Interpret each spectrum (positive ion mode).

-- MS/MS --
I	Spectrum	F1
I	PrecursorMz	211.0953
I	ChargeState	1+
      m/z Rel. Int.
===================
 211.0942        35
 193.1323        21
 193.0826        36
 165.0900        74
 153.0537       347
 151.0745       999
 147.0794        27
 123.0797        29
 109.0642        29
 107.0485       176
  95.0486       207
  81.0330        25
The ion is C11H15O4+. It comes off at 3.1 min.
Annotated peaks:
- 211.0942 = C11H15O4+ precursor
- 165.0900 = C10H13O2+
- 153.0537 = C8H9O3+
- 151.0745 = C9H11O2+
- 107.0485 = C7H7O+
- 95.0486 = C6H7O+

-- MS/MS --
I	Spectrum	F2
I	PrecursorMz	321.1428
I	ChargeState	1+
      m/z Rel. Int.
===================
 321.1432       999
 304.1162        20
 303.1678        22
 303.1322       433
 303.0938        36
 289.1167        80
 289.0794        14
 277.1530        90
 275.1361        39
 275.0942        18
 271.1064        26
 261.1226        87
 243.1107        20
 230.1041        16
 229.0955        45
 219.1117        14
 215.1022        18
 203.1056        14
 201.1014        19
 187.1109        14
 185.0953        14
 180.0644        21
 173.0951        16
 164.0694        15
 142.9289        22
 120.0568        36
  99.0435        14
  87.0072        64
The ion is C16H21N2O5+. It comes off at 3.0 min.
Annotated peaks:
- 321.1432 = C16H21N2O5+ precursor
- 304.1162 = C16H18NO5+
- 303.1322 = C16H19N2O4+
- 289.1167 = C15H17N2O4+
- 277.1530 = C15H21N2O3+
- 271.1064 = C15H15N2O3+
- 261.1226 = C14H17N2O3+
- 243.1107 = C14H15N2O2+
- 229.0955 = C13H13N2O2+
- 215.1022 = C9H15N2O4+
- 201.1014 = C12H13N2O+
- 180.0644 = C9H10NO3+
- 87.0072 = C3H3O3+

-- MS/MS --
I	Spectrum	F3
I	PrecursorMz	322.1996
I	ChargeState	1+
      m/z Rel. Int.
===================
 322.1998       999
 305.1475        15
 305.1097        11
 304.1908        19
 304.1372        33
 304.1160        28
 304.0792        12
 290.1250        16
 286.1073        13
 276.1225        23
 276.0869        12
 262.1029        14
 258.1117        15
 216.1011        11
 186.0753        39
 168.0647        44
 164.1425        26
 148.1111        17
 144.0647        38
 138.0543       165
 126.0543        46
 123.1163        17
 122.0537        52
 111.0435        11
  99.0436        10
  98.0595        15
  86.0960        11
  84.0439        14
The ion is C18H28NO4+. It comes off at 3.0 min.
Annotated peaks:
- 322.1998 = C18H28NO4+ precursor
- 186.0753 = C8H12NO4+
- 168.0647 = C8H10NO3+
- 164.1425 = C11H18N+
- 148.1111 = C10H14N+
- 144.0647 = C6H10NO3+
- 138.0543 = C7H8NO2+
- 126.0543 = C6H8NO2+
- 123.1163 = C9H15+
- 111.0435 = C6H7O2+
- 99.0436 = C5H7O2+
- 98.0595 = C5H8NO+
- 86.0960 = C5H12N+
- 84.0439 = C4H6NO+

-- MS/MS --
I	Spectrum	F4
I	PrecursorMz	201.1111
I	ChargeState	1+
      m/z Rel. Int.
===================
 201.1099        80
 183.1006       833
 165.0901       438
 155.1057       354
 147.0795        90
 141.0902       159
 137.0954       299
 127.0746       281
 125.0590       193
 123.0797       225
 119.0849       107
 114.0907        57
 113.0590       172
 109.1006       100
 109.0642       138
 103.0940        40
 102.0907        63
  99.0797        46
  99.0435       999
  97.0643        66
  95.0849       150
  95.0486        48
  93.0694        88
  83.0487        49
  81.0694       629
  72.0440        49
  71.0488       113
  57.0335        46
Likely formula C10H16O4 ([M+H]+, ion C10H17O4+). It comes off at 3.0 min.
Possible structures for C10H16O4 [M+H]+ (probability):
- 6,9-dioxo-decanoic acid, CC(=O)CCC(=O)CCCCC(=O)O, p=28%
- other, p=72%
Annotated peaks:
- 201.1099 = C10H17O4+ precursor
- 183.1006 = C10H15O3+
- 165.0901 = C10H13O2+
- 155.1057 = C9H15O2+
- 147.0795 = C10H11O+
- 141.0902 = C8H13O2+
- 137.0954 = C9H13O+
- 127.0746 = C7H11O2+
- 125.0590 = C7H9O2+
- 123.0797 = C8H11O+
- 119.0849 = C9H11+
- 113.0590 = C6H9O2+
- 109.1006 = C8H13+
- 109.0642 = C7H9O+
- 99.0797 = C6H11O+
- 99.0435 = C5H7O2+
- 97.0643 = C6H9O+
- 95.0849 = C7H11+
- 95.0486 = C6H7O+
- 93.0694 = C7H9+
- 83.0487 = C5H7O+
- 81.0694 = C6H9+
- 71.0488 = C4H7O+
- 57.0335 = C3H5O+

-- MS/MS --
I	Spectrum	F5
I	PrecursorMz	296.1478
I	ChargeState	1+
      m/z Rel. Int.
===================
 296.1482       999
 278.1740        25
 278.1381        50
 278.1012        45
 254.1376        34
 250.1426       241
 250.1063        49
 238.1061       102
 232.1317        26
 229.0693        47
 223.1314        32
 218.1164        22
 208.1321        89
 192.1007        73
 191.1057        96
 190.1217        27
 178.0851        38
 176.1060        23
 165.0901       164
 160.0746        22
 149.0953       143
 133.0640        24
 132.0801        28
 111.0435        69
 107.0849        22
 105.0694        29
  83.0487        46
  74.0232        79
Likely formula C15H21NO5 ([M+H]+, ion C15H22NO5+). It comes off at 3.0 min.
Annotated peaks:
- 296.1482 = C15H22NO5+ precursor
- 254.1376 = C13H20NO4+
- 250.1426 = C14H20NO3+
- 250.1063 = C13H16NO4+
- 238.1061 = C12H16NO4+
- 232.1317 = C14H18NO2+
- 223.1314 = C13H19O3+
- 218.1164 = C13H16NO2+
- 208.1321 = C12H18NO2+
- 192.1007 = C11H14NO2+
- 191.1057 = C12H15O2+
- 190.1217 = C12H16NO+
- 178.0851 = C10H12NO2+
- 176.1060 = C11H14NO+
- 165.0901 = C10H13O2+
- 160.0746 = C10H10NO+
- 149.0953 = C10H13O+
- 133.0640 = C9H9O+
- 132.0801 = C9H10N+
- 111.0435 = C6H7O2+
- 107.0849 = C8H11+
- 105.0694 = C8H9+
- 83.0487 = C5H7O+
- 74.0232 = C2H4NO2+

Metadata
Source given for the study: environmental samples
Method: laboratory 30
Material: algae extract 45% in marine DOM
Extract: PPL solid-phase extraction
Study: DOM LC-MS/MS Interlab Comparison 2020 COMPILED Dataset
